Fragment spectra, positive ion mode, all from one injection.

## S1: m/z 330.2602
99.0448   20 (C5H7O2+), 127.0391   100 (C6H7O3+), 128.0424   8, 145.0491   4, 183.1009   49
184.1039   6, 201.1111   24 (C10H17O4+), 202.1149   2, 313.1776   5, 313.2356   5 (C18H33O4+)
What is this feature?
C18H36NO4+; most likely C18H32O4 as [M+NH4]+. No structure assigned. Eluted at 511 s.

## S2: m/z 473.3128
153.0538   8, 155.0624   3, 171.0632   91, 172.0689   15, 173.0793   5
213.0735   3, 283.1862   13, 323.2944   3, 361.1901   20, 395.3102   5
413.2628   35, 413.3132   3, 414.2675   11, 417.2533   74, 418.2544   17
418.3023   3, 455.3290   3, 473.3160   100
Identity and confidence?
Unknown. Eluted at 766 s.

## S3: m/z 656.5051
179.0702   4 (C10H11O3+), 207.0641   18 (C11H11O4+), 225.0738   100 (C11H13O5+), 226.0779   12, 243.0844   60 (C11H15O6+)
244.0877   8, 264.1202   8, 267.0836   4, 282.1298   7, 283.1377   5 (C11H23O8+)
337.1989   39 (C19H29O5+), 338.2036   7, 355.2086   41, 356.2122   6, 397.2221   5
467.3360   45 (C27H47O6+), 468.3372   14, 579.4590   5 (C35H63O6+)
What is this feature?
C37H70NO8+; most likely C37H66O8 as [M+NH4]+. No structure assigned. Class: Carboxylic acids and derivatives. Eluted at 1024 s.

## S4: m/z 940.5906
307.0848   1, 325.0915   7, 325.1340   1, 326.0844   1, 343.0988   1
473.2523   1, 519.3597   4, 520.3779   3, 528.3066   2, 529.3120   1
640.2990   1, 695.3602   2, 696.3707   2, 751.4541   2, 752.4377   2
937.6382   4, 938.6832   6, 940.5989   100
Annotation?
No confident match or formula. Eluted at 888 s.

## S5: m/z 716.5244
221.0786   18 (C12H13O4+), 249.0738   20, 265.0676   25, 267.0846   71, 283.0815   15
285.0955   65, 323.1481   15, 339.1413   26, 341.1591   88, 342.1643   15
397.2191   36, 437.2182   20, 453.2825   39, 527.3562   31, 575.5014   100 (C37H67O4+)
576.5061   26, 583.4189   15, 639.4842   34
What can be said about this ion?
Lipid: PE 34:2 (C39H74NO8P, [M+H]+). Eluted at 941 s.

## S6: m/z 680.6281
109.1010   19 (C8H13+), 123.1174   8 (C9H15+), 135.1164   8 (C10H15+), 137.1316   9 (C10H17+), 149.1326   13 (C11H17+)
163.1457   9, 177.1630   9 (C13H21+), 191.1780   36 (C14H23+), 203.1773   19 (C15H23+), 205.1930   11 (C15H25+)
217.1923   12 (C16H25+), 219.2084   7 (C16H27+), 231.2067   8, 257.2242   9 (C19H29+), 259.2397   6 (C19H31+)
271.2387   7 (C20H31+), 409.3815   100 (C30H49+), 410.3827   27
Best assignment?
C46H82NO2+; most likely C46H78O2 as [M+NH4]+. No structure assigned. Class: Prenol lipids. Eluted at 1007 s.
Ranked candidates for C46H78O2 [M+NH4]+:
  lanosteryl palmitoleate, CCCCCCC=CCCCCCCCC(=O)OC1CCC2(C)C3=C(CCC2C1(C)C)C1(C)CCC(C(C)CCC=C(C)C)C1(C)CC3, p=0.12
  C=C(C)C1CCC2(C)CCC3(C)C(CCC4C5(C)CCC(OC(=O)CCCCCCCC=CCCCCCC)C(C)(C)C5CCC43C)C12 (in silico), p=0.05
  not listed, p=0.83

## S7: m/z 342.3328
85.1026   38 (C6H13+), 129.0916   30 (C7H13O2+), 143.1058   32 (C8H15O2+), 153.1261   45 (C10H17O+), 157.1204   33 (C9H17O2+)
167.1406   39, 171.1374   39 (C10H19O2+), 181.1585   42 (C12H21O+), 185.1531   31 (C11H21O2+), 195.1737   31
199.1698   39 (C12H23O2+), 213.1819   40 (C13H25O2+), 227.1994   47 (C14H27O2+), 241.2114   44, 255.2300   28 (C16H31O2+)
269.2473   31 (C17H33O2+), 307.2973   61 (C21H39O+), 325.3059   100 (C21H41O2+)
Annotation?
Composition C21H44NO2+; not identified further. Eluted at 733 s.

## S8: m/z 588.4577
159.0816   13 (C11H11O+), 195.1132   14, 197.1322   16 (C15H17+), 209.1290   24, 211.1131   12 (C15H15O+)
215.1034   19, 223.1059   13, 225.1232   21, 237.1243   15 (C17H17O+), 239.1417   14 (C17H19O+)
249.1636   27 (C19H21+), 267.1712   62 (C19H23O+), 269.1872   18 (C19H25O+), 279.1742   76 (C20H23O+), 280.1760   21
297.1822   100 (C20H25O2+), 298.1831   16, 315.1930   13 (C20H27O3+)
Which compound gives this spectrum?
C36H62NO5+; most likely C36H58O5 as [M+NH4]+. No structure assigned. Eluted at 886 s.

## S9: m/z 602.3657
161.0578   6 (C10H9O2+), 225.1260   7 (C16H17O+), 237.1241   8, 239.1089   6 (C16H15O2+), 239.1411   6 (C17H19O+)
249.1624   7 (C19H21+), 253.1206   6 (C17H17O2+), 267.1730   18 (C19H23O+), 277.1570   25 (C20H21O+), 278.1648   5
295.1683   100 (C20H23O2+), 296.1731   21, 313.1790   31 (C20H25O3+), 314.1794   7, 327.1935   6 (C21H27O3+)
337.1813   10, 355.1896   16 (C22H27O4+), 503.2757   6 (C32H39O5+)
What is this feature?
C34H52NO8+; most likely C34H48O8 as [M+NH4]+. No structure assigned. Class: Prenol lipids. Eluted at 637 s.

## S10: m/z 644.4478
163.1107   2, 199.1090   2, 207.1148   3, 211.1114   2, 225.1266   4
237.1246   2, 249.1644   3, 253.1203   4, 255.1356   2, 267.1737   11 (C19H23O+)
268.1762   2, 277.1570   6 (C20H21O+), 285.1820   4, 295.1681   27 (C20H23O2+), 296.1689   6
313.1785   100 (C20H25O3+), 314.1820   23, 355.1867   2
What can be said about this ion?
C38H62NO7+; most likely C38H58O7 as [M+NH4]+. No structure assigned. Eluted at 855 s.

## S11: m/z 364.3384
85.1047   5, 89.0610   45, 90.0671   3, 99.1170   3, 107.0705   4 (C4H11O3+)
113.1307   4, 133.0866   26, 151.0958   100 (C6H15O4+), 152.0992   7, 155.1768   2
197.2244   4, 285.2755   4 (C18H37O2+), 347.3145   94 (C20H43O4+), 348.3181   17, 349.3229   4
What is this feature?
C20H46NO4+; most likely C20H42O4 as [M+NH4]+. No structure assigned. Class: Organooxygen compounds. Eluted at 487 s.
Ranked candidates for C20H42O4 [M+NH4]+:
  2-[2-(2-tetradecoxyethoxy)ethoxy]ethanol, CCCCCCCCCCCCCCOCCOCCOCCO, p=0.47
  not listed, p=0.53

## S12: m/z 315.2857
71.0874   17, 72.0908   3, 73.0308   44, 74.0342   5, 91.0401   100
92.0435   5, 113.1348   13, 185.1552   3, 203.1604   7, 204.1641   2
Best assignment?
Unknown. Eluted at 727 s.

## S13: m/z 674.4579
267.1219   37 (C14H19O5+), 323.1836   66 (C18H27O5+), 324.1899   14, 379.2479   12 (C22H35O5+), 415.1746   13
433.1850   48 (C23H29O8+), 434.1845   12 (C22H28NO8+), 471.2377   18, 472.2423   6, 489.2470   66 (C27H37O8+)
490.2488   17, 527.3003   35, 528.3017   8, 545.3101   100 (C31H45O8+), 546.3135   32
547.3189   7, 601.3730   18 (C35H53O8+), 674.4597   7 (C39H64NO8+ (precursor))
What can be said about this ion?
C39H64NO8+; most likely C39H60O8 as [M+NH4]+. No structure assigned. Class: Benzene and substituted derivatives. Eluted at 534 s.
Ranked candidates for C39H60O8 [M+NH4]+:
  CC(C)(C)c1cc(CCC(=O)OCC(CO)(CO)COC(=O)CCc2cc(C(C)(C)C)c(O)c(C(C)(C)C)c2)cc(C(C)(C)C)c1O, p=0.54
  not listed, p=0.46

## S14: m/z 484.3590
179.0687   3, 197.0784   3, 225.0746   100 (C11H13O5+), 226.0769   12, 227.0823   3
243.0840   2, 337.1966   5, 355.2121   6 (C19H31O6+), 467.3344   12 (C27H47O6+), 468.3385   4
482.3694   6
Annotation?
C27H50NO6+; most likely C27H46O6 as [M+NH4]+. No structure assigned. Eluted at 657 s.

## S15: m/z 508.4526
85.1036   4, 89.0604   20, 99.1185   2, 133.0856   26, 134.0912   2
151.0960   2, 169.1931   2, 177.1125   11, 221.1367   3, 239.1480   26 (C10H23O6+)
341.3419   5, 381.2232   2, 447.3569   3, 491.4295   100 (C28H59O6+), 492.4323   30
493.4408   4, 508.4576   23 (C28H62NO6+ (precursor))
Best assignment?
C28H62NO6+; most likely C28H58O6 as [M+NH4]+. No structure assigned. Class: Organooxygen compounds. Eluted at 770 s.
Ranked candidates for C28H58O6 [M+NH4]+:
  2-[2-[2-[2-(2-octadecoxyethoxy)ethoxy]ethoxy]ethoxy]ethanol, CCCCCCCCCCCCCCCCCCOCCOCCOCCOCCOCCO, p=0.44
  not listed, p=0.56

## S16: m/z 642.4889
163.0743   7 (C10H11O2+), 181.0480   19 (C9H9O4+), 181.0832   3, 191.0689   3, 207.0633   5 (C11H11O4+)
209.0793   10 (C11H13O4+), 235.0579   6 (C12H11O5+), 253.0692   100 (C12H13O6+), 254.0717   16, 271.0786   33 (C12H15O7+)
272.0826   4, 383.2044   12, 384.2112   3, 495.3302   6
Identity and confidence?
C36H68NO8+; most likely C36H64O8 as [M+NH4]+. No structure assigned. Eluted at 882 s.

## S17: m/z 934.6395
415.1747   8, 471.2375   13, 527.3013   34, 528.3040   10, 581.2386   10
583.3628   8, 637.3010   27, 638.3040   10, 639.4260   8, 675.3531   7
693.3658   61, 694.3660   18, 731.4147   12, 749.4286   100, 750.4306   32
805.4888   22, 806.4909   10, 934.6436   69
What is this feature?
Unknown. Eluted at 886 s.

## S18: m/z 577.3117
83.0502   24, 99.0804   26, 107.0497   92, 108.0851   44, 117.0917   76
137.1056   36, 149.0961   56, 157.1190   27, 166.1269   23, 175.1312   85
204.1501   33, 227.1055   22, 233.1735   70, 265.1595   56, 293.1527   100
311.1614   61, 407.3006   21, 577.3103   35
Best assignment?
Unassigned. Eluted at 546 s.

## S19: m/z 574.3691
123.0806   2, 211.1107   3, 225.1260   3, 253.1184   5, 255.1381   3
267.1733   11 (C19H23O+), 268.1756   2, 277.1569   7 (C20H21O+), 285.1844   5 (C19H25O2+), 295.1668   28 (C20H23O2+)
296.1694   7, 313.1773   100 (C20H25O3+), 314.1815   22, 315.1847   2
Annotation?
C33H52NO7+; most likely C33H48O7 as [M+NH4]+. No structure assigned. Eluted at 600 s.

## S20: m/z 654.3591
107.0493   23 (C7H7O+), 145.1004   7 (C11H13+), 149.0960   24 (C10H13O+), 161.0956   18 (C11H13O+), 189.0886   10 (C12H13O2+)
227.1064   9 (C15H15O2+), 237.1605   7 (C18H21+), 247.1475   9 (C19H19+), 249.1151   8, 265.1575   25 (C19H21O+)
275.1388   14, 283.1660   15 (C19H23O2+), 293.1527   53 (C20H21O2+), 294.1552   12, 311.1631   100 (C20H23O3+)
312.1668   21, 371.1825   7 (C22H27O5+), 577.3188   17 (C35H45O7+)
What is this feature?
C37H52NO9+; most likely C37H48O9 as [M+NH4]+. No structure assigned. Class: Prenol lipids. Eluted at 529 s.

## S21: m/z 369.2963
71.0887   4, 99.0450   25 (C5H7O2+), 101.0611   3, 111.0451   3, 113.1317   5 (C8H17+)
127.0392   100 (C6H7O3+), 128.0421   8, 129.0545   16 (C6H9O3+), 145.0494   33 (C6H9O4+), 146.0511   3
147.0623   6, 257.1730   3
What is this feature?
C22H41O4+; most likely C22H40O4 as [M+H]+. No structure assigned. Class: Fatty Acyls. Eluted at 745 s.

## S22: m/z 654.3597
83.0503   9 (C5H7O+), 107.0485   17 (C7H7O+), 149.0951   54 (C10H13O+), 161.0966   19 (C11H13O+), 189.0911   15 (C12H13O2+)
223.1115   9 (C16H15O+), 247.1479   9 (C19H19+), 265.1591   23 (C19H21O+), 266.1614   9, 275.1366   13
283.1682   20 (C19H23O2+), 293.1508   52 (C20H21O2+), 294.1553   11, 311.1629   100 (C20H23O3+), 312.1641   29
371.1851   10 (C22H27O5+), 577.3178   22 (C35H45O7+), 637.3094   8
What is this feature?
C37H52NO9+; most likely C37H48O9 as [M+NH4]+. No structure assigned. Class: Prenol lipids. Eluted at 561 s.

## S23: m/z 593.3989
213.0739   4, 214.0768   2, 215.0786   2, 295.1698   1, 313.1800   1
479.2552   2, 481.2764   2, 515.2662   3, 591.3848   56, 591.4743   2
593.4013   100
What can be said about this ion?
Unassigned. Eluted at 832 s.

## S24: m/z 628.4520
225.1230   2, 249.1610   2, 267.1747   6 (C19H23O+), 285.1836   3, 295.1683   14 (C20H23O2+)
296.1707   3, 313.1786   100 (C20H25O3+), 314.1820   24, 315.1826   3, 611.4353   3
Identity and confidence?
C38H62NO6+; most likely C38H58O6 as [M+NH4]+. No structure assigned. Eluted at 807 s.

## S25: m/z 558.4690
113.1319   5 (C8H17+), 141.0542   5 (C7H9O3+), 169.0488   78 (C8H9O4+), 170.0517   7, 187.0591   100 (C8H11O5+)
188.0621   10, 299.1836   28 (C16H27O5+), 300.1875   5, 411.3087   7, 541.4432   4 (C32H61O6+)
What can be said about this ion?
C32H64NO6+; most likely C32H60O6 as [M+NH4]+. No structure assigned. Class: Fatty Acyls. Eluted at 1006 s.
Ranked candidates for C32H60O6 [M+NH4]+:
  tris(2-ethylhexyl) pentane-1,3,5-tricarboxylate, CCCCC(CC)COC(=O)CCC(CCC(=O)OCC(CC)CCCC)C(=O)OCC(CC)CCCC, p=0.07
  trioctyl pentane-1,1,1-tricarboxylate, CCCCCCCCOC(=O)C(CCCC)(C(=O)OCCCCCCCC)C(=O)OCCCCCCCC, p=0.03
  not listed, p=0.90

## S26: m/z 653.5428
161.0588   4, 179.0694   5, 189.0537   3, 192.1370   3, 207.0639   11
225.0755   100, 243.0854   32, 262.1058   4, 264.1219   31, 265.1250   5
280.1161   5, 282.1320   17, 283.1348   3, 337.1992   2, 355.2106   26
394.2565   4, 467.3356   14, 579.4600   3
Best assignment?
Not annotated. Eluted at 1008 s.

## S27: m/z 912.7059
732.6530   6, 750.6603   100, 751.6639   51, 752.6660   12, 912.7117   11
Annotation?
No annotation. Eluted at 935 s.

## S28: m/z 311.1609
99.0454   31 (C5H7O2+), 105.0718   14, 107.0485   16 (C7H7O+), 121.1005   14 (C9H13+), 127.0377   100 (C6H7O3+)
143.0855   14 (C11H11+), 147.0814   16 (C10H11O+), 149.0596   32 (C9H9O2+), 181.0828   42, 189.0849   18
197.1118   14, 217.1261   16, 237.1577   28, 247.1507   15, 265.1541   14
283.1686   24 (C19H23O2+), 293.1672   25, 311.1606   47 (C20H23O3+ (precursor))
Which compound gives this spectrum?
Composition C20H23O3+; not identified further. Possibly formed in the source. Eluted at 547 s.

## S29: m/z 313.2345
99.0452   45 (C5H7O2+), 119.0843   5 (C9H11+), 123.0814   5 (C8H11O+), 127.0392   100 (C6H7O3+), 128.0420   7
145.0986   5, 149.0594   6 (C9H9O2+), 163.1117   7 (C11H15O+), 183.1010   22 (C10H15O3+), 197.1305   6 (C15H17+)
201.1146   6, 207.1178   6, 211.1080   6, 225.1232   6, 267.1689   7
285.1801   5, 295.1683   23, 296.1723   6
Which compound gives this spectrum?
C18H33O4+; most likely C18H32O4 as [M+H]+. No structure assigned. Eluted at 501 s.

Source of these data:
Source given for the study: eudicotyledons
MS platform: Maxis II q-TOF
Preparation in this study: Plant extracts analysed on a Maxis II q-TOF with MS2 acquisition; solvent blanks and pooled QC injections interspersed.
Title: Various plant parts
Keywords: Euphorbia, LC-MS
